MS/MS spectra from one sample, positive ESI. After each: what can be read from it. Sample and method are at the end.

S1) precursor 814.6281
60.0814 5 C3H10N+
86.0968 29 C5H12N+
124.9998 21 C2H6O4P+
184.0732 100 C5H15NO4P+
185.0768 5
Interpretation: Fragments are those of a phosphatidylcholine. Mass fits PC 38:2, C46H88NO8P, as [M+H]+. Only the total of carbons and double bonds is known. RT 226 s.

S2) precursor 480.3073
55.0550 12 C4H7+
57.0342 4 C3H5O+
57.0706 7 C4H9+
62.0607 12 C2H8NO+
67.0549 10 C5H7+
69.0705 17 C5H9+
71.0861 8 C5H11+
79.0546 4 C6H7+
81.0703 10 C6H9+
83.0860 13 C6H11+
85.1016 4 C6H13+
86.0969 4 C5H12N+
93.0703 6 C7H9+
95.0859 11 C7H11+
97.1015 7 C7H13+
98.9844 5 H4O4P+
104.1071 8 C5H14NO+
107.0859 5 C8H11+
109.1013 4 C8H13+
121.1012 5 C9H13+
184.0732 5 C5H15NO4P+
308.2933 7
339.2887 100 C21H39O3+
Interpretation: Ion formula C23H47NO7P+; adduct and structure open. Class: Glycerophospholipids. Confidence 1.00. RT 198 s.

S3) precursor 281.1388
55.0186 19 C3H3O+
79.0547 50 C6H7+
81.0340 15 C5H5O+
91.0546 30 C7H7+
93.0703 40 C7H9+
95.0495 17 C6H7O+
105.0340 15 C7H5O+
105.0702 14 C8H9+
107.0494 41 C7H7O+
117.0700 25 C9H9+
121.0649 100 C8H9O+
123.0442 14 C7H7O2+
131.0855 17 C10H11+
143.0854 13 C11H11+
145.0648 33 C10H9O+
149.0597 39 C9H9O2+
159.0804 50 C11H11O+
161.0959 15 C11H13O+
163.0750 17 C10H11O2+
185.0962 16 C13H13O+ (C2H8O4 lost)
187.0752 41 C12H11O2+ (C3H10O3 lost)
189.0910 16 C12H13O2+ (C3H8O3 lost)
203.1064 15 C13H15O2+ (C2H6O3 lost)
213.0911 15 C14H13O2+ (CH8O3 lost)
219.1016 14 C13H15O3+ (C2H6O2 lost)
231.1012 42 C14H15O3+ (CH6O2 lost)
263.1273 54 C15H19O4+ (H2O lost)
281.1374 61 precursor
Interpretation: Ion C15H21O5+; neutral C15H20O5, RDBE 6; structure open. RT 144 s.

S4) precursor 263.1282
55.0186 16 C3H3O+
79.0547 34 C6H7+
81.0340 53 C5H5O+
81.0704 6 C6H9+
91.0546 17 C7H7+
93.0702 25 C7H9+
95.0495 8 C6H7O+
103.0546 10 C8H7+
105.0703 12 C8H9+
107.0494 46 C7H7O+
109.0286 16 C6H5O2+
117.0699 8 C9H9+
121.0649 100 C8H9O+
129.0699 7 C10H9+
135.0804 6 C9H11O+
143.0856 8 C11H11+
147.0441 27 C9H7O2+
149.0596 59 C9H9O2+
157.1012 5 C12H13+
159.0802 5 C11H11O+
161.0963 5 C11H13O+
163.0753 21 C10H11O2+
171.0801 8 C12H11O+ (C3H8O3 lost)
185.0962 11 C13H13O+ (C2H6O3 lost)
203.1069 8 C13H15O2+ (C2H4O2 lost)
213.0909 16 C14H13O2+ (CH6O2 lost)
231.1014 21 C14H15O3+ (CH4O lost)
263.1269 24 precursor
Interpretation: Ion formula C15H19O4+; adduct and structure open. Confidence 0.97. RT 144 s.

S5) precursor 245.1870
55.0550 12 C4H7+
72.0814 100 C4H10N+
86.0969 90 C5H12N+
146.1176 47 C7H16NO2+ (C5H9NO lost)
245.1857 18 precursor
Interpretation: C12H25N2O3+; most likely C12H24N2O3 as [M+H]+. No structure assigned. Confidence 0.99. RT 138 s.

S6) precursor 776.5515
60.0814 6 C3H10N+
67.0548 5 C5H7+
86.0968 30 C5H12N+
124.9999 20 C2H6O4P+
184.0732 100 C5H15NO4P+
185.0768 16
186.0777 6
387.2884 6 C25H39O3+
Interpretation: Best ion formula, uncertain: C45H79NO7P+. RT 202 s.

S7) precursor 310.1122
60.0451 8 C2H6NO+
60.9915 9 CHO3+
70.0657 100 C4H8N+
76.0221 18
78.0179 58 CH4NO3+
84.0448 46 C4H6NO+
84.0814 9 C5H10N+
86.0967 10 C5H12N+
98.0605 16 C5H8NO+
110.0715 37
116.0166 9
116.0708 13 C5H10NO2+
118.0124 12
121.0285 18 C7H5O2+
126.0552 9 C6H8NO2+
130.0502 17 C5H8NO3+
154.9420 10
156.0768 13
164.0172 25
167.0333 11 C8H7O4+
172.9525 15
181.0435 36
213.1234 39
214.9621 9
235.0533 10
264.1703 13
274.0919 21 C11H16NO7+ (2 H2O lost)
292.0483 10
Interpretation: C11H20NO9+; most likely C11H19NO9 as [M+H]+. No structure assigned. Confidence 0.94. RT 40 s.
Structure candidates for C11H19NO9 [M+H]+, most likely first: N-acetylneuraminate, CC(=O)NC1C(O)CC(O)(C(=O)O)OC1C(O)C(O)CO (0.30); Aceneuramic acid, CC(=O)NC(C(O)CC(=O)C(=O)O)C(O)C(O)C(O)CO (0.16); CC(=O)NC(C(O)C(O)CO)C1OC(O)(C(=O)O)CC1O (0.07); 9-O-acetylneuraminic acid, CC(=O)OCC(O)C(O)C1OC(O)(C(=O)O)CC(O)C1N (0.05); CC(=O)NC1C(O)CC(O)(OC=O)OC1C(O)C(O)CO (0.05); other (0.37)

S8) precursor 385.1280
88.0220 47 C3H6NS+
134.0270 70 C4H8NO2S+ (*SCCC(N)C(=O)O)
136.0618 100 C5H6N5+ protonated adenine
137.0458 6 C5H5N4O+
222.0290 12
250.0740 10
385.1277 6 precursor
Interpretation: C14H20N6O5S, seen as [M+H]+; assigned to S-adenosylhomocysteine, Nc1ncnc2c1ncn2C1OC(CSCCC(N)C(=O)O)C(O)C1O. Confidence 0.90. RT 24 s.
Structure candidates for C14H20N6O5S [M+H]+, most likely first: S-adenosylhomocysteine, Nc1ncnc2c1ncn2C1OC(CSCCC(N)C(=O)O)C(O)C1O (0.90); other (0.10)

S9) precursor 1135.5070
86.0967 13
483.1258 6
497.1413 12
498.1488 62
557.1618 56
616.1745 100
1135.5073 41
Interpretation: No annotation. RT 170 s.

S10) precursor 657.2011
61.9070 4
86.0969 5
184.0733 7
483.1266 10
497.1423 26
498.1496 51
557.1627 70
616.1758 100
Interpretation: No annotation. RT 176 s.

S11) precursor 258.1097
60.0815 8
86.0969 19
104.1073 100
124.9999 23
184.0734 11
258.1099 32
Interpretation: No confident match or formula. RT 41 s.

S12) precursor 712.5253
55.0550 25 C4H7+
57.0342 12 C3H5O+
57.0705 23 C4H9+
67.0549 61 C5H7+
69.0706 27 C5H9+
69.8883 14
71.0862 14 C5H11+
79.0548 29 C6H7+
81.0704 57 C6H9+
83.0861 19 C6H11+
86.0968 19 C5H12N+
91.0548 14 C7H7+
93.0704 17 C7H9+
95.0859 47 C7H11+
97.0653 9 C6H9O+
97.1018 9 C7H13+
105.0703 13 C8H9+
107.0858 14 C8H11+
109.1015 13 C8H13+
119.0857 9 C9H11+
125.0000 12 C2H6O4P+
164.0076 9
184.0732 52 C5H15NO4P+
335.2579 16 C21H35O3+
337.2732 100 C21H37O3+
376.2612 31 C19H39NO4P+
378.2766 11 C19H41NO4P+
571.5040 24
Interpretation: Best ion formula, uncertain: C40H75NO7P+. Another ion of the same compound would help confirm this. Confidence 0.87. RT 214 s.

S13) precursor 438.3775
55.0550 7 C4H7+
57.0706 72 C4H9+
67.0548 4 C5H7+
69.0705 9 C5H9+
71.0861 62 C5H11+
72.0812 5
83.0860 5 C6H11+
84.0811 12
85.1016 36 C6H13+
86.0969 7
89.0601 100
97.1017 5 C7H13+
98.9844 5
130.0864 5
133.0860 61
151.0963 5 C6H15O4+
155.0106 5
177.1120 15
184.0735 4
239.1485 66 C10H23O6+
266.2836 46
271.2627 5
284.2944 23
420.2864 16
421.3516 87 C23H49O6+ (NH3 lost)
Interpretation: C23H52NO6+; most likely C23H48O6 as [M+NH4]+. No structure assigned. Class: Organooxygen compounds. Confidence 0.96. RT 187 s.
Structure candidates for C23H48O6 [M+NH4]+, most likely first: 2-[2-[2-[2-(2-tridecoxyethoxy)ethoxy]ethoxy]ethoxy]ethanol, CCCCCCCCCCCCCOCCOCCOCCOCCOCCO (0.30); other (0.70)

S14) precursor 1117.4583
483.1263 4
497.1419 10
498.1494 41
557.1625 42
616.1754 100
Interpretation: Unknown. RT 171 s.

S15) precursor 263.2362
55.0550 18 C4H7+
57.0705 19 C4H9+
67.0548 58 C5H7+
69.0703 18 C5H9+
71.0860 11 C5H11+
79.0547 16 C6H7+
81.0704 75 C6H9+
83.0857 15 C6H11+
91.0547 23 C7H7+
93.0703 30 C7H9+
95.0859 77 C7H11+
97.1019 9 C7H13+
105.0704 23 C8H9+
107.0859 18 C8H11+
109.1015 38 C8H13+
119.0858 24 C9H11+
121.1013 18 C9H13+
123.1173 19 C9H15+
133.1015 21 C10H13+
135.1169 10 C10H15+
137.1325 11 C10H17+
147.1168 15 C11H15+
149.1323 14 C11H17+
161.1324 19 C12H17+
163.1477 11 C12H19+
165.1635 8 C12H21+ (C6H10O lost)
245.2259 64 C18H29+ (H2O lost)
263.2364 100 precursor
Interpretation: Ion formula C18H31O+; adduct and structure open. Confidence 1.00. RT 4 s.

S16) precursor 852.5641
70.0657 5
71.0861 9 C5H11+
85.1016 5 C6H13+
86.0968 14
87.0445 100 C4H7O2+
89.0601 5 C4H9O2+
121.0649 4 C8H9O+
124.9999 5
131.0703 4 C6H11O3+
184.0733 26 C9H12O4+•
219.1223 5 C10H19O5+
291.2312 6 C19H31O2+
852.5635 10 precursor
Interpretation: C43H82NO15+; most likely C43H78O15 as [M+NH4]+. No structure assigned. Confidence 0.91. RT 186 s.
Structure candidates for C43H78O15 [M+NH4]+, most likely first: CCCCCCCCCc1ccc(OCCOCCOCCOCCOCCOCCOCCOCCOCCOCCOCCOCCOCCOC(C)=O)cc1 (in silico) (0.19); CCCCCCCCCc1ccc(OCCOCCOCCOCCOCCOCCOCCOCCOCCOCCOCCOCCOCCC(=O)OC)cc1 (0.03); other (0.78)

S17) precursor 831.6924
60.0815 7 C3H10N+
86.0969 32 C5H12N+
124.9999 22 C2H6O4P+
184.0733 100 C5H15NO4P+
185.0768 6
Interpretation: Ion formula C47H96N2O7P+; adduct and structure open. Another ion of the same compound would help confirm this. Confidence 0.95. RT 214 s.

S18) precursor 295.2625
55.0550 67 C4H7+
57.0707 30 C4H9+
67.0548 59 C5H7+
69.0705 100 C5H9+
81.0704 87 C6H9+
83.0860 72 C6H11+
86.0969 35
91.0546 27 C7H7+
93.0704 38 C7H9+
95.0859 79 C7H11+
97.1014 61 C7H13+
105.0702 23 C8H9+
107.0857 30 C8H11+
109.1016 40 C8H13+
111.1172 27 C8H15+
119.0858 21 C9H11+
120.0811 29
121.1014 31 C9H13+
123.1171 24 C9H15+
133.1013 27 C10H13+
135.1165 26 C10H15+
147.1172 22 C11H15+
161.1329 23 C12H17+
163.1487 22 C12H19+
245.2259 82 C18H29+ (CH6O2 lost)
263.2365 93 C18H31O+ (CH4O lost)
271.8893 47
295.2630 25 precursor
Interpretation: [M+H-H2O]+ of FA 18:1;O methyl ester, C19H36O3; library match, given at the level the spectrum supports. Only the carbons, unsaturation and extra oxygens of the chain are known. RT 71 s.

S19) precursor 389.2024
55.0549 5 C4H7+
60.0451 19 C2H6NO+
70.0656 10 C4H8N+
72.0814 80 C4H10N+
84.0451 8 C4H6NO+
84.0812 5 C5H10N+
86.0969 100 C5H12N+
88.0396 7 C3H6NO2+
96.0447 5 C5H6NO+
115.0867 6 C5H11N2O+
132.1019 29 C6H14NO2+
141.0658 42 C6H9N2O2+
159.0762 34 C6H11N2O3+
171.1264 4
173.1284 5 C8H17N2O2+
177.0871 36 C6H13N2O4+
185.1650 41 C10H21N2O+
187.0715 39 C7H11N2O4+
203.1386 49 C9H19N2O3+
213.1596 37 C11H21N2O2+
230.1142 6 C9H16N3O4+
258.1081 32 C10H16N3O5+
298.9169 4
301.7578 6
325.1864 14 C15H25N4O4+ (CH2O2 + H2O lost)
371.1899 6
Interpretation: C16H29N4O7+; most likely C16H28N4O7 as [M+H]+. No structure assigned. Confidence 0.93. RT 97 s.

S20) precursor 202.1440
57.0706 71 C4H9+
58.9960 5
72.0814 100 C4H10N+
84.0450 4 C4H6NO+
86.0974 5 C5H12N+
112.0220 8
113.0061 5
118.0864 78 C5H12NO2+ (C5H8O lost)
156.1391 5 C9H18NO+ (CH2O2 lost)
184.1332 6 C10H18NO2+ (H2O lost)
202.1442 4 precursor
Interpretation: C10H20NO3+; most likely C10H19NO3 as [M+H]+. No structure assigned. Class: Carboxylic acids and derivatives. Confidence 0.97. RT 145 s.
Structure candidates for C10H19NO3 [M+H]+, most likely first: 3-methyl-2-(2-methylbutanoylamino)butanoic acid, CCC(C)C(=O)NC(C(=O)O)C(C)C (in silico) (0.07); CC(C)CC(=O)NC(C(=O)O)C(C)C (0.04); other (0.89)

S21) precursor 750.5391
55.0550 21 C4H7+
57.0342 13 C3H5O+
57.0706 16 C4H9+
67.0548 62 C5H7+
69.0705 22 C5H9+
79.0547 44 C6H7+
81.0704 49 C6H9+
86.0968 29 C5H12N+
91.0546 54 C7H7+
93.0703 39 C7H9+
95.0859 40 C7H11+
105.0701 30 C8H9+
107.0857 16 C8H11+
109.1014 13 C8H13+
117.0700 13 C9H9+
119.0856 26 C9H11+
121.1013 15 C9H13+
124.9999 22
131.0855 14 C10H11+
133.1012 17 C10H13+
184.0733 96
185.0767 18
292.2993 11
361.2731 100
364.2601 12
387.2885 52
390.2760 43
609.5225 17 C39H70NaO3+
Interpretation: Ion formula C41H78NNaO7P+; adduct and structure open. Another ion of the same compound would help confirm this. Confidence 0.92. RT 205 s.

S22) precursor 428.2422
60.0815 13 C3H10N+
69.0705 5
70.0657 11 C4H8N+
72.0814 5 C4H10N+
84.0812 5 C5H10N+
86.0969 50 C5H12N+
104.1073 82 C5H14NO+
120.0809 7
124.9999 23 C2H6O4P+
184.0733 100 C5H15NO4P+
410.2329 6 C18H37NO7P+ (H2O lost)
428.2437 37 precursor
Interpretation: Level 3: related to LPC 10:0, with +O (+15.9949 Da). That gives C18H38NO8P ([M+H]+). Reads as an extra oxygen (hydroxylated or oxidized form). The scaffold is a hypothesis. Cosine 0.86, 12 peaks. RT 140 s.

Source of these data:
Species: Golden Syrian hamster
Mass spectrometer: Q Exactive Plus
Run details: material: spleen; method: C8 column, positive mode, Q Exactive Plus; treatment: no antibiotics; health: infected with Leishmania donovani
Title: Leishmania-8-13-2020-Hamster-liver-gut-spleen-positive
